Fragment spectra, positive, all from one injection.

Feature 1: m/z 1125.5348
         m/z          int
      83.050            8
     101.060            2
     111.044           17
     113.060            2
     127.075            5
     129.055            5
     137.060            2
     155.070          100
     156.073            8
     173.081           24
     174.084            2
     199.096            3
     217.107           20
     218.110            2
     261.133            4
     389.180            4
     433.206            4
Unassigned. Retention time: 5.9 min.

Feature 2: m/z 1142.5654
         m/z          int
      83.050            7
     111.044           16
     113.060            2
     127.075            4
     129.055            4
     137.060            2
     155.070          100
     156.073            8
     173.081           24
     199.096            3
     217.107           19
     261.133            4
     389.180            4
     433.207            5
Unknown. Retention time: 5.9 min.

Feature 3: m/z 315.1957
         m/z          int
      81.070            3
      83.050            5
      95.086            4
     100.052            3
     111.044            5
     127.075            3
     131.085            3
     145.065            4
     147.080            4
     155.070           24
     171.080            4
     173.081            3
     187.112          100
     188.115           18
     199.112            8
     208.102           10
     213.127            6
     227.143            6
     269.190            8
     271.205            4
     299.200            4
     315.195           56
C20H27O3+; most likely C20H26O3 as [M+H]+. No structure assigned. Likely class: Prenol lipids. Confidence 0.99. Retention time: 5.9 min.
Candidates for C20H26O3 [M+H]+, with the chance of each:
CC(C)c1ccc2c(c1)C(=O)CC1C(C)(C(=O)O)CCCC21C, p=0.07
CC(C)c1ccc2c(c1)C(=O)CC1C(C)(OC=O)CCCC21C, p=0.03
something else, p=0.90
Peak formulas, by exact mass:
315.195 C20H27O3+ (precursor)
269.190 C19H25O+ loss of CH2O2
227.143 C16H19O+ loss of C4H8O2
213.127 C15H17O+
199.112 C14H15O+
187.112 C13H15O+
171.080 C12H11O+
147.080 C10H11O+
111.044 C6H7O2+
83.050 C5H7O+

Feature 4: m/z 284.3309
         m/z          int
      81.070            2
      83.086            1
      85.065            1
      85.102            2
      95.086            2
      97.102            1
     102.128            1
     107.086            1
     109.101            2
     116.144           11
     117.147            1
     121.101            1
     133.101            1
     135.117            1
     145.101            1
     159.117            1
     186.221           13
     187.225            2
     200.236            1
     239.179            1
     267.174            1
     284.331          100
The ion is C19H42N+. Likely class: Organonitrogen compounds. Confidence 1.00. Retention time: 6.0 min.
Peak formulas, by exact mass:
284.331 C19H42N+ (precursor)
186.221 C12H28N+ loss of C7H14
116.144 C7H18N+
102.128 C6H16N+
97.102 C7H13+
85.102 C6H13+
83.086 C6H11+

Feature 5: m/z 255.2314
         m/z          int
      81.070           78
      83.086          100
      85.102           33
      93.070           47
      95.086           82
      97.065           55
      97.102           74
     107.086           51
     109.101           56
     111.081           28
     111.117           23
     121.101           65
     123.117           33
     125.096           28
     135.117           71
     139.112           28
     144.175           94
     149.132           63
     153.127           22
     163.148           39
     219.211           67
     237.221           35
The ion is C16H31O2+. Likely class: Fatty Acyls. Confidence 1.00. Retention time: 6.0 min.
Peak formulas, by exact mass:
237.221 C16H29O+ loss of H2O
219.211 C16H27+ loss of 2 H2O
153.127 C10H17O+
139.112 C9H15O+
135.117 C10H15+
125.096 C8H13O+
123.117 C9H15+
121.101 C9H13+
111.117 C8H15+
111.081 C7H11O+
109.101 C8H13+
107.086 C8H11+
97.102 C7H13+
97.065 C6H9O+
95.086 C7H11+
93.070 C7H9+
85.102 C6H13+
83.086 C6H11+
81.070 C6H9+

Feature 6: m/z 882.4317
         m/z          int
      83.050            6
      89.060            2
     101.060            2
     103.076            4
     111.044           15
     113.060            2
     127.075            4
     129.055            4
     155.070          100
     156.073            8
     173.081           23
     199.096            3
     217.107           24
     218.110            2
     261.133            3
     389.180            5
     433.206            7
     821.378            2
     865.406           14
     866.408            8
C40H68NO20+; most likely C40H64O20 as [M+NH4]+. No structure assigned. Confidence 0.92. Retention time: 6.0 min.
Peak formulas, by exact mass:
866.408 C39H64NO20+ loss of CH4
865.406 C40H65O20+ loss of NH3
433.206 C20H33O10+
389.180 C18H29O9+
217.107 C10H17O5+
173.081 C8H13O4+
111.044 C6H7O2+
103.076 C5H11O2+
83.050 C5H7O+

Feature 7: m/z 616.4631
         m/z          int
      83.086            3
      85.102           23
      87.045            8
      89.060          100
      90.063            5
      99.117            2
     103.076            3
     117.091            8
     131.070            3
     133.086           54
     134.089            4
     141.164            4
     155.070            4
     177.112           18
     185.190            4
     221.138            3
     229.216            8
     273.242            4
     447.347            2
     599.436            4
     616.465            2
Level 3: related to the [M+NH4]+ ion of Polidocanol, CCCCCCCCCCCCOCCOCCOCCOCCOCCOCCOCCOCCOCCO, with +O (+15.9949 Da). That gives C30H62O11 ([M+NH4]+). Treat the relationship as a lead only. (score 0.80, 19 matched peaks). Retention time: 6.0 min.
Peak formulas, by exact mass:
616.465 C30H66NO11+ (precursor)
599.436 C30H63O11+ loss of NH3
273.242 C16H33O3+
229.216 C14H29O2+
221.138 C10H21O5+
185.190 C12H25O+
177.112 C8H17O4+
133.086 C6H13O3+
131.070 C6H11O3+
117.091 C6H13O2+
99.117 C7H15+
89.060 C4H9O2+
87.045 C4H7O2+
85.102 C6H13+
83.086 C6H11+

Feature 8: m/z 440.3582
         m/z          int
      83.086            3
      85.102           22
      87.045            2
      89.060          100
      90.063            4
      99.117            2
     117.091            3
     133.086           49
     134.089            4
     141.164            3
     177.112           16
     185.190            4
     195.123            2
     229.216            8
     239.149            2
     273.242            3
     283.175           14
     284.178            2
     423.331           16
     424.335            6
C22H50NO7+; most likely C22H46O7 as [M+NH4]+. No structure assigned. Likely class: Organooxygen compounds. Confidence 1.00. Retention time: 6.1 min.
Candidates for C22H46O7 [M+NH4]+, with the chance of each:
CCCCCCCCCCOCCOCCOCCOCCOCCOCCO, p=0.45
CC(C)CCCCCCCOCCOCCOCCOCCOCCOCCO, p=0.06
something else, p=0.49
Peak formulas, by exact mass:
423.331 C22H47O7+ loss of NH3
283.175 C12H27O7+
229.216 C14H29O2+
177.112 C8H17O4+
133.086 C6H13O3+
89.060 C4H9O2+
85.102 C6H13+

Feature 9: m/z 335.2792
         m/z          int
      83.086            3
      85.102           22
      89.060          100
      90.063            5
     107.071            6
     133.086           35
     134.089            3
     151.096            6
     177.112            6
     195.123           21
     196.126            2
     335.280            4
The ion is C18H39O5+. Likely class: Organooxygen compounds. Confidence 1.00. Retention time: 6.1 min.
Peak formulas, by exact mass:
335.280 C18H39O5+ (precursor)
195.123 C8H19O5+
151.096 C6H15O4+
107.071 C4H11O3+
85.102 C6H13+

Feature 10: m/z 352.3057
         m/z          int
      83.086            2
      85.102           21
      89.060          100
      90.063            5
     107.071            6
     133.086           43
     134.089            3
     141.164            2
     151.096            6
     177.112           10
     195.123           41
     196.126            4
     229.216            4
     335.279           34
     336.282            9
C18H42NO5+; most likely C18H38O5 as [M+NH4]+. No structure assigned. Likely class: Organooxygen compounds. Confidence 0.98. Retention time: 6.1 min.
Candidates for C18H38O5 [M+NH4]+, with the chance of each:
2-[2-[2-(2-decoxyethoxy)ethoxy]ethoxy]ethanol, CCCCCCCCCCOCCOCCOCCOCCO, p=0.37
2-[2-[2-[2-(8-methylnonoxy)ethoxy]ethoxy]ethoxy]ethanol, CC(C)CCCCCCCOCCOCCOCCOCCO, p=0.05
something else, p=0.58
Peak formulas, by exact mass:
335.279 C18H39O5+ loss of NH3
195.123 C8H19O5+
151.096 C6H15O4+
107.071 C4H11O3+
85.102 C6H13+

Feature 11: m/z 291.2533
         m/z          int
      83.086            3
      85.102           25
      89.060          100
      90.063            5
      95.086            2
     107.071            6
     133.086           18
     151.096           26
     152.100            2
C16H35O4+; most likely C16H34O4 as [M+H]+. No structure assigned. Likely class: Organooxygen compounds. Confidence 0.99. Retention time: 6.1 min.
Candidates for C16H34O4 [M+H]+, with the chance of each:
2-[2-(2-decoxyethoxy)ethoxy]ethanol, CCCCCCCCCCOCCOCCOCCO, p=0.30
2-[2-[2-(8-methylnonoxy)ethoxy]ethoxy]ethanol, CC(C)CCCCCCCOCCOCCOCCO, p=0.16
2-[2-[2-(7-methylnonoxy)ethoxy]ethoxy]ethanol, CCC(C)CCCCCCOCCOCCOCCO, p=0.06
2-[2-[2-(3-methylnonoxy)ethoxy]ethoxy]ethanol, CCCCCCC(C)CCOCCOCCOCCO, p=0.06
something else, p=0.42
Peak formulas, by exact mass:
151.096 C6H15O4+
107.071 C4H11O3+
85.102 C6H13+

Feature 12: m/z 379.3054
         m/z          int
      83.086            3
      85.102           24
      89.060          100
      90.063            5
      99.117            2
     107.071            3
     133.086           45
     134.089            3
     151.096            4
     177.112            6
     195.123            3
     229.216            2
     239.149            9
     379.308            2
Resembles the [M+H]+ spectrum of Laureth-5 (CCCCCCCCCCCCOCCOCCOCCOCCOCCO, m/z 407.3367); the precursor differs by -C2H4. Likely C20H42O6, observed as [M+H]+. Likely change: C2H4 fewer (chain two carbons shorter). Treat the relationship as a lead only. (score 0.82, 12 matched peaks). Retention time: 6.1 min.
Peak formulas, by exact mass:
379.308 C20H43O6+ (precursor)
239.149 C10H23O6+
195.123 C8H19O5+
177.112 C8H17O4+
151.096 C6H15O4+
133.086 C6H13O3+
99.117 C7H15+
89.060 C4H9O2+
85.102 C6H13+
83.086 C6H11+

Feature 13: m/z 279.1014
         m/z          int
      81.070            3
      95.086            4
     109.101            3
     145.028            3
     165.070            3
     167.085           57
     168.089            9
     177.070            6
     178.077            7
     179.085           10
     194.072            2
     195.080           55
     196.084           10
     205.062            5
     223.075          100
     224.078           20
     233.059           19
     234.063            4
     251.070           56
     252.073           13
C18H15O3+; most likely C18H14O3 as [M+H]+. No structure assigned. Confidence 0.97. Retention time: 6.2 min.
Candidates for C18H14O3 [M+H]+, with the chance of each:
2-ethoxy-3-phenylnaphthalene-1,4-dione, CCOC1=C(c2ccccc2)C(=O)c2ccccc2C1=O, p=0.34
2-ethoxy-6-phenylnaphthalene-1,4-dione, CCOC1=CC(=O)c2cc(-c3ccccc3)ccc2C1=O, p=0.12
2-(4-ethoxyphenyl)naphthalene-1,4-dione, CCOc1ccc(C2=CC(=O)c3ccccc3C2=O)cc1, p=0.05
2-ethoxy-5-phenylnaphthalene-1,4-dione, CCOC1=CC(=O)c2c(cccc2-c2ccccc2)C1=O, p=0.03
something else, p=0.46
Peak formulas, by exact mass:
251.070 C16H11O3+ loss of C2H4
233.059 C16H9O2+ loss of C2H6O
223.075 C15H11O2+ loss of C3H4O
195.080 C14H11O+ loss of C4H4O2
179.085 C14H11+
177.070 C14H9+
167.085 C13H11+

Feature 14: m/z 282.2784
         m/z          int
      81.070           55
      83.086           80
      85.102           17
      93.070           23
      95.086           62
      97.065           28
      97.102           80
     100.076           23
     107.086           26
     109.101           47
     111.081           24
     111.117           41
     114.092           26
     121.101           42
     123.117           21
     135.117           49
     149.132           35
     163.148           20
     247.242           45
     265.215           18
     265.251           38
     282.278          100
FA 18:1 amide, C18H35NO, [M+H]+ (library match). (fatty acid amide). Retention time: 6.3 min.
Peak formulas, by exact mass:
282.278 C18H36NO+ (precursor)
247.242 C18H31+ loss of H2O + NH3
149.132 C11H17+
135.117 C10H15+
123.117 C9H15+
121.101 C9H13+
114.092 C6H12NO+
111.117 C8H15+
109.101 C8H13+
107.086 C8H11+
100.076 C5H10NO+
97.102 C7H13+
95.086 C7H11+
93.070 C7H9+
85.102 C6H13+
83.086 C6H11+
81.070 C6H9+

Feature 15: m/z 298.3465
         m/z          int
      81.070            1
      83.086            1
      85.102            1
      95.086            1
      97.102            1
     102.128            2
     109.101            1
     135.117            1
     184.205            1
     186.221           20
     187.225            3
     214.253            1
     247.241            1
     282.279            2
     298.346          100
The ion is C20H44N+. Likely class: Organonitrogen compounds. Confidence 0.97. Retention time: 6.3 min.
Peak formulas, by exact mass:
298.346 C20H44N+ (precursor)
186.221 C12H28N+
102.128 C6H16N+
97.102 C7H13+
83.086 C6H11+

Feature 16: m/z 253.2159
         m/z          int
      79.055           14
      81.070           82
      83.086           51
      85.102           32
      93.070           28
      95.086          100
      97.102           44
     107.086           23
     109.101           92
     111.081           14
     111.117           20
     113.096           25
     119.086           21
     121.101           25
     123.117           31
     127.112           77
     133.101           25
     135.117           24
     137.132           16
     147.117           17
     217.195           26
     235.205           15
The ion is C16H29O2+. Likely class: Fatty Acyls. Confidence 1.00. Retention time: 6.3 min.
Peak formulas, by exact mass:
235.205 C16H27O+ loss of H2O
217.195 C16H25+ loss of 2 H2O
137.132 C10H17+
135.117 C10H15+
133.101 C10H13+
127.112 C8H15O+
123.117 C9H15+
121.101 C9H13+
119.086 C9H11+
113.096 C7H13O+
111.117 C8H15+
111.081 C7H11O+
109.101 C8H13+
107.086 C8H11+
97.102 C7H13+
95.086 C7H11+
93.070 C7H9+
85.102 C6H13+
83.086 C6H11+
81.070 C6H9+
79.055 C6H7+

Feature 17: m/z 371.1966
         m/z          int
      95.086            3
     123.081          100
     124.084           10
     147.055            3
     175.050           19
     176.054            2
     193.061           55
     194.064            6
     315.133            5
C21H27N2O4+; most likely C21H26N2O4 as [M+H]+. No structure assigned. Likely class: Benzene and substituted derivatives. Confidence 0.92. Retention time: 6.4 min.
Peak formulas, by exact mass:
315.133 C17H19N2O4+ loss of C4H8
193.061 C9H9N2O3+
175.050 C9H7N2O2+
123.081 C8H11O+

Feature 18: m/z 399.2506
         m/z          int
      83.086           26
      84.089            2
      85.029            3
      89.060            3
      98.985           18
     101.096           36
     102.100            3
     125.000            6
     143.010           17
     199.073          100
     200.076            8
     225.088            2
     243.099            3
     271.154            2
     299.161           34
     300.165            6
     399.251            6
Level 3: C18H39O7P | [M+H]+ | Tri(butoxyethyl)phosphate or isomer | CCCCOCCOP(=O)(OCCOCCCC)OCCOCCCC. Class: Organic phosphoric acids and derivatives. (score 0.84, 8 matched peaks). Retention time: 6.4 min.
Peak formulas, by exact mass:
399.251 C18H40O7P+ (precursor)
299.161 C12H28O6P+
243.099 C8H20O6P+
225.088 C8H18O5P+
199.073 C6H16O5P+
143.010 C2H8O5P+
125.000 C2H6O4P+
101.096 C6H13O+
98.985 H4O4P+
83.086 C6H11+

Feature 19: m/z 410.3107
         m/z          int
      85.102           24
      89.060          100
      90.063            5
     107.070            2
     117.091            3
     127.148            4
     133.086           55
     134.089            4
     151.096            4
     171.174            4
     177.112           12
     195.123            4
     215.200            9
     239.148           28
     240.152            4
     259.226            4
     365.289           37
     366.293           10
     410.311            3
C20H44NO7+; most likely C20H40O7 as [M+NH4]+. No structure assigned. Likely class: Carboxylic acids and derivatives. Confidence 0.90. Retention time: 6.4 min.
Candidates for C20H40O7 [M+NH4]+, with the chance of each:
CCCCCCCCCOCCOCCOCCOCCOCCOC=O (in silico), p=0.14
something else, p=0.86
Peak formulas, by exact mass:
410.311 C20H44NO7+ (precursor)
365.289 C19H41O6+ loss of CH3NO
259.226 C15H31O3+
239.148 C10H23O6+
215.200 C13H27O2+
177.112 C8H17O4+
171.174 C11H23O+
151.096 C6H15O4+
133.086 C6H13O3+
89.060 C4H9O2+
85.102 C6H13+

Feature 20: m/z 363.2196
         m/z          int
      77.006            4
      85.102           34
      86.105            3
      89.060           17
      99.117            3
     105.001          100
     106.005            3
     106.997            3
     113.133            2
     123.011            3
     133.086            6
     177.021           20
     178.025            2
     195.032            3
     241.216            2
C18H35O5S+; most likely C18H34O5S as [M+H]+. No structure assigned. Likely class: Carboxylic acids and derivatives. Confidence 0.96. Retention time: 6.4 min.
Candidates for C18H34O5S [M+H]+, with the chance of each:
CCCCCCCCCCCCOC(=O)CCS(=O)CCC(=O)O (in silico), p=0.12
something else, p=0.88
Peak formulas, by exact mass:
177.021 C6H9O4S+
105.001 C3H5O2S+
85.102 C6H13+

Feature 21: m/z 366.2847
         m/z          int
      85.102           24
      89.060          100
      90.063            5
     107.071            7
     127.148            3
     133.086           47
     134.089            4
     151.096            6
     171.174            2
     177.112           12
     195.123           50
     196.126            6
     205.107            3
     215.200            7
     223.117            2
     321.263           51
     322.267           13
C18H40NO6+; most likely C18H36O6 as [M+NH4]+. No structure assigned. Likely class: Carboxylic acids and derivatives. Confidence 0.97. Retention time: 6.4 min.
Peak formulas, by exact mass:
321.263 C17H37O5+ loss of CH3NO
215.200 C13H27O2+
195.123 C8H19O5+
177.112 C8H17O4+
151.096 C6H15O4+
133.086 C6H13O3+
107.071 C4H11O3+
89.060 C4H9O2+
85.102 C6H13+

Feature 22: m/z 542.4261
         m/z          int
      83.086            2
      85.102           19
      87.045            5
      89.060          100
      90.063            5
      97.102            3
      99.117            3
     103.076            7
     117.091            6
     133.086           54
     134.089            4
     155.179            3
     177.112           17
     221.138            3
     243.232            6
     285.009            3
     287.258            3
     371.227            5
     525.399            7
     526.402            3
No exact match. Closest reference: Polidocanol, CCCCCCCCCCCCOCCOCCOCCOCCOCCOCCOCCOCCOCCO ([M+NH4]+ 600.4681), shifted by -58.0419 (-C3H6O). That gives C27H56O9 ([M+NH4]+). The formula is firmer than the structure. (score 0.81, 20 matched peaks). Retention time: 6.5 min.
Peak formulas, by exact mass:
525.399 C27H57O9+ loss of NH3
371.227 C16H35O9+
243.232 C15H31O2+
221.138 C10H21O5+
177.112 C8H17O4+
155.179 C11H23+
133.086 C6H13O3+
117.091 C6H13O2+
103.076 C5H11O2+
99.117 C7H15+
97.102 C7H13+
89.060 C4H9O2+
87.045 C4H7O2+
85.102 C6H13+
83.086 C6H11+

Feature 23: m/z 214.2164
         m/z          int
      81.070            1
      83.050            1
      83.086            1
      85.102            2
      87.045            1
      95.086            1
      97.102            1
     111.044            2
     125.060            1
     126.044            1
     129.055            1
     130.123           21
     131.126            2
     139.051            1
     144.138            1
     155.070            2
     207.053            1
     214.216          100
C13H28NO+; most likely C13H27NO as [M+H]+. No structure assigned. Confidence 0.96. Retention time: 6.6 min.
Peak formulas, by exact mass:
214.216 C13H28NO+ (precursor)
130.123 C7H16NO+ loss of C6H12
97.102 C7H13+
85.102 C6H13+
83.086 C6H11+

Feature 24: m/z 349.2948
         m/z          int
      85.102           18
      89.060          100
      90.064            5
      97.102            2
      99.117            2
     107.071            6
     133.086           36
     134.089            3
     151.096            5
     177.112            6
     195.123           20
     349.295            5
The ion is C19H41O5+. Likely class: Organooxygen compounds. Confidence 1.00. Retention time: 6.6 min.
Peak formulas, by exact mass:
349.295 C19H41O5+ (precursor)
195.123 C8H19O5+
151.096 C6H15O4+
107.071 C4H11O3+
85.102 C6H13+

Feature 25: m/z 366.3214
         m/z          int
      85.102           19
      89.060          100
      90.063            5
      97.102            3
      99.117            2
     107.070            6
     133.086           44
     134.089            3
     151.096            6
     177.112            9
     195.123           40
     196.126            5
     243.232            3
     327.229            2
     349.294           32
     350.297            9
C19H44NO5+; most likely C19H40O5 as [M+NH4]+. No structure assigned. Likely class: Organooxygen compounds. Confidence 0.99. Retention time: 6.6 min.
Candidates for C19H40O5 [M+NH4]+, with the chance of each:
2-[2-[2-(2-undecoxyethoxy)ethoxy]ethoxy]ethanol, CCCCCCCCCCCOCCOCCOCCOCCO, p=0.49
something else, p=0.51
Peak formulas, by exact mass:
349.294 C19H41O5+ loss of NH3
195.123 C8H19O5+
151.096 C6H15O4+
107.070 C4H11O3+
85.102 C6H13+

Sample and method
Species: Homo sapiens
Acquired on: Q Exactive
Study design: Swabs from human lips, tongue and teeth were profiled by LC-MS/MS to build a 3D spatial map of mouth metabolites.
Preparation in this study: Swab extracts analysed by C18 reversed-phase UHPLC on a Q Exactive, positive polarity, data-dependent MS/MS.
Method: C18 RP-UHPLC, Q Exactive, positive mode
Material: mouth swab
Title: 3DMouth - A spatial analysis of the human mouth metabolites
Tags: Human, Swab, Mouth, Teeth
